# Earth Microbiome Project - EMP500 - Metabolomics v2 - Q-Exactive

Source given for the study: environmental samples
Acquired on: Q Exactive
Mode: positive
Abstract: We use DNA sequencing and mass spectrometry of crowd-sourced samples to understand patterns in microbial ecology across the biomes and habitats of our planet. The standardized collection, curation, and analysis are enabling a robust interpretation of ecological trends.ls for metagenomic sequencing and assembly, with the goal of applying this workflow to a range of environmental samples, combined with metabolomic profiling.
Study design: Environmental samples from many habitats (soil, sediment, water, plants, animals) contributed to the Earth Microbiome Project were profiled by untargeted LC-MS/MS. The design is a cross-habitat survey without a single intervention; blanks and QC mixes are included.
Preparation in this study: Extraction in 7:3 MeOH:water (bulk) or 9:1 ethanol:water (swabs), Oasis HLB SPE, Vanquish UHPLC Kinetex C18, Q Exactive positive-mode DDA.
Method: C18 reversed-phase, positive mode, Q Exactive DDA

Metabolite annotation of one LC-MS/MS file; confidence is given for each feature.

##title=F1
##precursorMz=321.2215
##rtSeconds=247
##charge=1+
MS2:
321.2211,100 [precursor]
209.1322,46 [C16H17+]
303.2102,32 [C23H27+]
207.1166,21 [C16H15+]
137.0959,12 [C9H13O+]
197.1323,11 [C15H17+]
293.2258,11 [C22H29+]
211.1477,10 [C16H19+]
107.0854,10 [C8H11+]
105.0698,10 [C8H9+]
175.1117,10 [C12H15O+]
125.0959,9 [C8H13O+]
227.1427,8 [C16H19O+]
199.1480,8 [C15H19+]
Best ion formula, uncertain: C23H29O+. Confidence 0.70.

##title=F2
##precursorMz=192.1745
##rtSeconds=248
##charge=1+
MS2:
192.1743,100 [precursor]
108.0807,98 [C7H10N+]
107.0854,91 [C8H11+]
123.1041,88
98.0963,70 [C6H12N+]
93.0698,68 [C7H9+]
135.1166,60 [C10H15+]
69.0701,35 [C5H9+]
175.1479,29 [C13H19+]
110.0963,26 [C7H12N+]
119.0853,23 [C9H11+]
133.1011,22
105.0699,21 [C8H9+]
70.0653,19 [C4H8N+]
Composition C13H22N+; not identified further. Confidence 0.99.

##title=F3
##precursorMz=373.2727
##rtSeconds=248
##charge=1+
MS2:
355.2627,100 [C24H35O2+]
83.0855,94 [C6H11+]
125.0959,53 [C8H13O+]
97.1011,51 [C7H13+]
55.0547,43 [C4H7+]
175.0963,42
111.0803,41 [C7H11O+]
373.2767,33 [precursor]
107.0854,30 [C8H11+]
81.0700,27 [C6H9+]
159.1169,23 [C12H15+]
121.1010,23
133.1009,22
145.1010,22 [C11H13+]
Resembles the [M+H-H2O]+ spectrum of 8-hydroxy-8-(3-octyloxiran-2-yl)octanoic acid (CCCCCCCCC1OC1C(O)CCCCCCC(=O)O, m/z 297.2424); the precursor differs by +C6H4. That gives C24H37O3+. The scaffold is a hypothesis.

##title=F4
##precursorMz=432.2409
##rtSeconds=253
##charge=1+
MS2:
146.0268,100 [C5H8NO2S+]
293.2105,82 [C18H29O3+]
300.1258,46 [C14H22NO4S+]
414.2293,36 [C21H36NO5S+]
242.1206,23 [C12H20NO2S+]
100.0214,20 [C4H6NS+]
151.1115,20 [C10H15O+]
396.2191,17 [C21H34NO4S+]
432.2367,16 [precursor]
316.1573,13 [C15H26NO4S+]
139.1115,13 [C9H15O+]
71.0858,13 [C5H11+]
99.0803,12 [C6H11O+]
254.1198,11 [C13H20NO2S+]
Likely formula C21H37NO6S ([M+H]+, ion C21H38NO6S+). Confidence 0.91.

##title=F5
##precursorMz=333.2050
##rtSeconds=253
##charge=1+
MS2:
333.2050,100 [precursor]
189.1270,32 [C13H17O+]
315.1961,27 [C20H27O3+]
95.0854,24 [C7H11+]
81.0699,23 [C6H9+]
107.0854,22 [C8H11+]
135.0802,22 [C9H11O+]
171.1166,20 [C13H15+]
93.0699,20 [C7H9+]
145.1010,19 [C11H13+]
119.0851,18 [C9H11+]
105.0697,17 [C8H9+]
109.1009,17 [C8H13+]
133.1009,17
Level 3: related to the [M+H-2H2O]+ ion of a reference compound, CC1CCC2(CO)C(C(=O)O)=CCCC2C1(C)CCC(CO)CCO, with +O -H2 (+13.9793 Da). That gives C20H29O4+. Treat the relationship as a lead only.

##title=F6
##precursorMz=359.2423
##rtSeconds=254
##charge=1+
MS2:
97.1011,100 [C7H13+]
125.0959,94 [C8H13O+]
55.0547,60 [C4H7+]
107.0854,48 [C8H11+]
79.0543,48 [C6H7+]
83.0856,38 [C6H11+]
81.0699,24 [C6H9+]
359.2428,24 [precursor]
143.1065,20 [C8H15O2+]
67.0545,17 [C5H7+]
69.0701,16 [C5H9+]
199.1321,13 [C11H19O3+]
341.2475,10
69.0337,10 [C4H5O+]
Composition C19H35O6+; not identified further. Another ion of the same compound would help confirm this. Confidence 0.95.

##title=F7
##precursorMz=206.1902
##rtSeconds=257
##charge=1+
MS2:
137.1197,100
122.0962,97 [C8H12N+]
206.1900,74 [precursor]
107.0854,31 [C8H11+]
56.0499,29 [C3H6N+]
93.0698,23 [C7H9+]
135.1166,20 [C10H15+]
112.1119,15 [C7H14N+]
72.0810,13 [C4H10N+]
96.0806,8 [C6H10N+]
138.1276,7 [C9H16N+]
84.0808,6 [C5H10N+]
136.1118,5 [C9H14N+]
69.0701,5 [C5H9+]
Likely formula C14H23N ([M+H]+, ion C14H24N+). Confidence 0.89.

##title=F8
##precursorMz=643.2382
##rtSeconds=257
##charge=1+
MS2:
191.0700,100 [C11H11O3+]
181.0494,99 [C9H9O4+]
167.0701,73 [C9H11O3+]
417.1526,21
173.0598,18 [C11H9O2+]
263.0913,13 [C14H15O5+]
233.0814,12 [C13H13O4+]
219.1014,10 [C13H15O3+]
225.0758,10 [C11H13O5+]
131.0490,9 [C9H7O+]
235.0958,8 [C13H15O4+]
163.0751,8 [C10H11O2+]
193.0495,7 [C10H9O4+]
137.0600,7 [C8H9O2+]
Likely formula C33H38O13 ([M+H]+, ion C33H39O13+). Class: Furanoid lignans. Confidence 0.87.

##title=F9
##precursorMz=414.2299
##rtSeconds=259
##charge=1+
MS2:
342.1730,100 [C17H28NO4S+]
132.0112,63 [C4H6NO2S+]
228.1051,37 [C11H18NO2S+]
414.2296,27 [precursor]
293.2108,26 [C18H29O3+]
296.1676,12 [C16H26NO2S+]
81.0699,11 [C6H9+]
396.2192,10 [C21H34NO4S+]
107.0854,9 [C8H11+]
93.0698,9 [C7H9+]
95.0855,8 [C7H11+]
86.0059,8 [C3H4NS+]
300.1266,7 [C14H22NO4S+]
95.0489,7 [C6H7O+]
Composition C21H36NO5S+; not identified further. Confidence 0.93.

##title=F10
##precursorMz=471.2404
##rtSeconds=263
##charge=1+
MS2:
309.2569,100 [C23H33+]
355.2625,90
407.2242,73 [C23H35O4S+]
145.1010,66 [C11H13+]
121.1008,61
109.1010,57 [C8H13+]
107.0853,54 [C8H11+]
81.0700,51 [C6H9+]
95.0855,51 [C7H11+]
215.1792,50 [C16H23+]
147.1167,49 [C11H15+]
161.1323,49 [C12H17+]
119.0852,48 [C9H11+]
133.1009,46
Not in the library, but it fragments like 12-Ketolithocholic acid (CC(CCC(=O)O)C1CCC2C3CCC4CC(O)CCC4(C)C3CC(=O)C12C) offset by +79.9568 = +O3S. That gives C24H38O7S ([M+H]+). Treat the relationship as a lead only.

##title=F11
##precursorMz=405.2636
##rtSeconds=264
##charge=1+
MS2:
405.2650,100 [precursor]
387.2530,84 [C24H35O4+]
369.2421,66 [C24H33O3+]
351.2314,55 [C24H31O2+]
159.1167,17 [C12H15+]
185.1323,16 [C14H17+]
81.0700,15 [C6H9+]
341.2475,15 [C23H33O2+]
95.0855,15 [C7H11+]
157.1010,14 [C12H13+]
107.0855,13 [C8H11+]
327.2325,12
333.2200,11 [C24H29O+]
145.1009,9 [C11H13+]
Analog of Dehydrocholic acid (CC(CCC(=O)O)C1CCC2C3C(=O)CC4CC(=O)CCC4(C)C3CC(=O)C12C); mass difference +2.0157, +H2. So [M+H]+ of C24H36O5. Treat the relationship as a lead only.

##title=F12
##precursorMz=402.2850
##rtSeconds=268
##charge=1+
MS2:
294.2426,100 [C18H32NO2+]
125.0960,22 [C8H13O+]
99.0802,21 [C6H11O+]
189.1122,20 [C9H17O4+]
97.1011,20 [C7H13+]
71.0858,17 [C5H11+]
107.0855,16 [C8H11+]
95.0854,13 [C7H11+]
93.0698,12 [C7H9+]
81.0699,12 [C6H9+]
276.2317,11 [C18H30NO+]
277.2163,11 [C18H29O2+]
133.1009,10
338.2182,10
Composition C21H40NO6+; not identified further. Another ion of the same compound would help confirm this. Confidence 0.92.

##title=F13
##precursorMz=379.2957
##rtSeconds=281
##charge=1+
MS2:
361.2850,100 [C22H37N2O2+]
379.2974,54 [precursor]
72.0810,54 [C4H10N+]
344.2580,40 [C22H34NO2+]
81.0699,28 [C6H9+]
95.0855,19 [C7H11+]
109.1012,17 [C8H13+]
67.0545,17 [C5H7+]
273.1848,15
245.1898,14 [C17H25O+]
93.0699,13 [C7H9+]
290.2112,13 [C18H28NO2+]
121.1010,12
147.0803,12 [C10H11O+]
Likely formula C22H38N2O3 ([M+H]+, ion C22H39N2O3+). Confidence 0.70.

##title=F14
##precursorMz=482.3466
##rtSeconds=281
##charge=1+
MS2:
251.1792,100 [C19H23+]
411.2888,65 [C27H39O3+]
393.2782,55 [C27H37O2+]
429.2997,45 [C27H41O4+]
169.1008,25 [C13H13+]
482.3431,23 [precursor]
285.1845,21
95.0854,17 [C7H11+]
269.1900,14
375.2691,14
211.1480,13 [C16H19+]
145.1012,13 [C11H13+]
367.2987,13 [C26H39O+]
447.3076,12
Likely formula C27H44O6 ([M+NH4]+, ion C27H48NO6+). Class: Steroids and steroid derivatives. Confidence 0.95.

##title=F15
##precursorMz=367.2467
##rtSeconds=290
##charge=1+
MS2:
275.2001,100 [C18H27O2+]
209.1167,45
57.0703,45 [C4H9+]
85.0648,40 [C5H9O+]
81.0700,39 [C6H9+]
237.1116,36
95.0854,34 [C7H11+]
93.0700,32 [C7H9+]
107.0854,30 [C8H11+]
67.0545,30 [C5H7+]
121.1011,29
137.0959,29 [C9H13O+]
171.0651,28
109.1011,25 [C8H13+]
Level 3: related to MG 18:3, with +O -H2 (+13.9793 Da). That gives C21H34O5 ([M+H]+). Treat the relationship as a lead only.

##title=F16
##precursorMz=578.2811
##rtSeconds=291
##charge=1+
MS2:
201.1272,100 [C14H17O+]
143.0854,75 [C11H11+]
95.0490,57 [C6H7O+]
159.1168,39 [C12H15+]
183.1167,26 [C14H15+]
261.1483,22 [C16H21O3+]
83.0493,22 [C5H7O+]
321.1691,17 [C18H25O5+]
81.0699,16 [C6H9+]
157.1012,16 [C12H13+]
131.0855,15 [C10H11+]
117.0697,14 [C9H9+]
147.0803,13 [C10H11O+]
121.0647,11 [C8H9O+]
Likely formula C26H40O13 ([M+NH4]+, ion C26H44NO13+). Confidence 0.94.

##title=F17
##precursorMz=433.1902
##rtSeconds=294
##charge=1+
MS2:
433.1906,100 [precursor]
204.0436,70
155.1065,57 [C9H15O2+]
95.0855,51 [C7H11+]
279.0910,46 [C12H15N4O2S+]
109.1012,32 [C8H13+]
156.0112,27 [C6H6NO2S+]
137.0960,25 [C9H13O+]
124.0869,25 [C6H10N3+]
119.0856,23 [C9H11+]
93.0699,17 [C7H9+]
81.0700,15 [C6H9+]
107.0856,13 [C8H11+]
335.1822,11
Likely formula C21H28N4O4S ([M+H]+, ion C21H29N4O4S+). Class: Benzene and substituted derivatives. Confidence 0.95.

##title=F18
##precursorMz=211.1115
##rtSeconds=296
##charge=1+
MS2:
211.1115,100 [precursor]
193.1010,26 [C15H13+]
196.0878,11 [C14H12O+•]
183.1165,5 [C14H15+]
99.0439,5
133.1010,4
167.0853,4 [C13H11+]
85.0648,4 [C5H9O+]
155.0852,4 [C12H11+]
149.0597,3
113.0595,3
175.1116,2
193.1214,2
105.0697,2 [C8H9+]
Composition C15H15O+; not identified further. Confidence 0.99.

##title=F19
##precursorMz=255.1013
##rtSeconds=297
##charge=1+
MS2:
211.1115,100 [C15H15O+]
193.1010,61 [C15H13+]
196.0881,38 [C14H12O+•]
255.1015,33 [precursor]
227.1066,31 [C15H15O2+]
209.0959,15 [C15H13O+]
183.1166,15 [C14H15+]
167.0854,13 [C13H11+]
155.0856,12 [C12H11+]
181.1008,11 [C14H13+]
181.0645,9 [C13H9O+]
178.0775,7
173.1322,7
145.1010,6
Composition C16H15O3+; not identified further. Confidence 1.00.

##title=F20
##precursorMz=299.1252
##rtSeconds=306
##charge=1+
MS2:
299.1253,100 [precursor]
81.0700,13 [C6H9+]
95.0854,12 [C7H11+]
109.1009,11 [C8H13+]
281.2258,10
107.0855,8 [C8H11+]
127.0752,8 [C7H11O2+]
119.0855,7 [C9H11+]
171.1166,7 [C13H15+]
121.1012,6
93.0699,6 [C7H9+]
145.1007,6 [C11H13+]
157.1008,5 [C12H13+]
105.0698,5 [C8H9+]
Composition C16H20NaO4+; not identified further. Another ion of the same compound would help confirm this. Confidence 0.97.

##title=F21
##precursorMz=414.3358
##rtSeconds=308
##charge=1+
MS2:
414.3383,100 [precursor]
397.3097,60 [C27H41O2+]
230.0810,15
97.1011,14 [C7H13+]
95.0855,12 [C7H11+]
107.0854,11 [C8H11+]
229.0969,11
81.0699,10 [C6H9+]
247.1074,10
145.1010,9 [C11H13+]
109.1010,9 [C8H13+]
227.1792,9 [C17H23+]
159.1168,8 [C12H15+]
255.2101,8 [C19H27+]
Composition C27H44NO2+; not identified further. Class: Steroids and steroid derivatives. Confidence 1.00.

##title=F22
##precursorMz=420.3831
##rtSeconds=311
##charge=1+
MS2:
420.3831,100 [precursor]
367.3354,49 [C27H43+]
109.1010,47 [C8H13+]
95.0854,41 [C7H11+]
135.1166,40 [C10H15+]
149.1323,39 [C11H17+]
81.0699,33 [C6H9+]
121.1009,31
203.1791,30 [C15H23+]
163.1479,28 [C12H19+]
127.1115,28 [C8H15O+]
385.3466,27 [C27H45O+]
177.1636,22 [C13H21+]
123.1166,21 [C9H15+]
Best ion formula, uncertain: C27H50NO2+. Class: Steroids and steroid derivatives. Confidence 0.90.

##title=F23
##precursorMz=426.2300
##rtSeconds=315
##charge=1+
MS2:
293.2107,100 [C18H29O3+]
71.0857,72 [C5H11+]
99.0803,50 [C6H11O+]
125.0959,31 [C8H13O+]
97.1011,29 [C7H13+]
109.1011,25 [C8H13+]
67.0545,21 [C5H7+]
73.0108,21 [C3H5S+]
81.0699,20 [C6H9+]
291.1774,19 [C18H27OS+]
189.1118,19 [C9H17O4+]
107.0854,19 [C8H11+]
55.0546,15 [C4H7+]
111.0261,15 [C6H7S+]
Best ion formula, uncertain: C22H36NO5S+. Confidence 0.55.

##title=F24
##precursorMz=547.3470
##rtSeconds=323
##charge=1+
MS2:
125.0960,100 [C8H13O+]
97.1011,72 [C7H13+]
189.1119,67 [C9H17O4+]
387.2373,38 [C20H35O7+]
107.0854,25 [C8H11+]
55.0547,23 [C4H7+]
83.0856,22 [C6H11+]
369.2272,18 [C20H33O6+]
227.1275,18 [C12H19O4+]
143.1065,17 [C8H15O2+]
245.1381,16 [C12H21O5+]
217.1432,16 [C11H21O4+]
79.0544,16 [C6H7+]
359.2423,15 [C19H35O6+]
Likely formula C28H50O10 ([M+H]+, ion C28H51O10+). Confidence 0.83.

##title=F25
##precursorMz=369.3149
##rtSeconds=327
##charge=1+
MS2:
351.3040,100 [C26H39+]
369.3155,89 [precursor]
187.1479,51 [C14H19+]
113.0959,47 [C7H13O+]
215.1792,39 [C16H23+]
109.1011,39 [C8H13+]
81.0700,39 [C6H9+]
95.0854,38 [C7H11+]
121.1010,35
147.1166,34 [C11H15+]
135.1166,33 [C10H15+]
201.1635,33 [C15H21+]
161.1323,33 [C12H17+]
107.0854,32 [C8H11+]
Level 3: related to the [M+H-H2O]+ ion of 24-oxocholesterol (LMST01010133), CC(C)C(=O)CCC(C)C1CCC2C3CC=C4CC(O)CCC4(C)C3CCC12C, with -CH2 (-14.0157 Da). That gives C26H41O+. The link is tentative.

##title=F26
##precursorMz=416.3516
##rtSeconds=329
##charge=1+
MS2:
416.3537,100 [precursor]
399.3256,35 [C27H43O2+]
95.0855,18 [C7H11+]
119.0855,17 [C9H11+]
81.0701,15 [C6H9+]
107.0854,14 [C8H11+]
109.1011,14 [C8H13+]
97.1011,13 [C7H13+]
147.1167,13 [C11H15+]
135.1167,12 [C10H15+]
121.1011,12
125.0960,11 [C8H13O+]
149.1324,10 [C11H17+]
133.1011,10
Composition C27H46NO2+; not identified further. Class: Steroids and steroid derivatives. Confidence 0.99.

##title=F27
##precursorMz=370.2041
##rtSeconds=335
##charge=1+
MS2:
293.2107,100 [C18H29O3+]
83.0856,87 [C6H11+]
309.1880,58 [C18H29O2S+]
55.0547,52 [C4H7+]
97.1011,49 [C7H13+]
275.2003,44 [C18H27O2+]
125.0959,44 [C8H13O+]
117.0733,33 [C6H13S+]
211.1324,26 [C12H19O3+]
107.0854,26 [C8H11+]
95.0491,24 [C6H7O+]
189.1119,21 [C9H17O4+]
370.2032,21 [precursor]
193.1219,20 [C12H17O2+]
C19H32NO4S+ fits the precursor and fragments; [M+H]+ of C19H31NO4S. Structure not assigned.

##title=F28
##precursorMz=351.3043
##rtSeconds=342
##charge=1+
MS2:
351.3042,100 [precursor]
95.0855,17 [C7H11+]
81.0700,17 [C6H9+]
189.1635,16 [C14H21+]
107.0855,15 [C8H11+]
109.1011,14 [C8H13+]
123.1167,13 [C9H15+]
147.1168,12 [C11H15+]
133.1010,11
105.0698,11 [C8H9+]
135.1167,10 [C10H15+]
93.0699,10 [C7H9+]
119.0855,10 [C9H11+]
121.1011,9
Best ion formula, uncertain: C26H39+. Confidence 0.74.

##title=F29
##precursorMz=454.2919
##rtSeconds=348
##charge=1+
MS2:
299.2580,100 [C18H35O3+]
104.1069,31 [C5H14NO+]
58.0656,12 [C3H8N+]
57.0704,12 [C4H9+]
71.0858,11 [C5H11+]
95.0855,10 [C7H11+]
81.0700,8 [C6H9+]
69.0702,6 [C5H9+]
83.0857,6 [C6H11+]
109.1013,6 [C8H13+]
85.1013,6 [C6H13+]
57.0340,5 [C3H5O+]
97.1012,5 [C7H13+]
123.1170,4 [C9H15+]
Likely formula C21H44NO7P ([M+H]+, ion C21H45NO7P+). Class: Glycerophospholipids. Confidence 0.93.
Candidates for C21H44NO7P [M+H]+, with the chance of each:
CCC(C)CCCCCCCCCCC(=O)OCC(O)COP(=O)(O)OCCNC, p=0.14
CCCCCCCCCCCCCCC(=O)OCC(O)COP(=O)(O)OCCNC (in silico), p=0.12
not listed, p=0.74

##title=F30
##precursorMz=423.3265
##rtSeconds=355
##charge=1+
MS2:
423.3219,100 [precursor]
95.0854,81 [C7H11+]
109.1012,63 [C8H13+]
81.0700,61 [C6H9+]
107.0855,58 [C8H11+]
133.1010,43
121.1012,40
405.3145,40
93.0698,36 [C7H9+]
119.0854,35 [C9H11+]
159.1168,33 [C12H15+]
147.1169,32 [C11H15+]
135.1167,32 [C10H15+]
67.0545,31 [C5H7+]
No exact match. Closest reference: Ursolic acid, CC1CCC2(C(=O)O)CCC3(C)C(=CCC4C5(C)CCC(O)C(C)(C)C5CCC43C)C2C1C ([M+H-H2O]+ 439.3571), shifted by -16.0313 (-CH4). Ion formula C29H43O2+. Treat the relationship as a lead only.
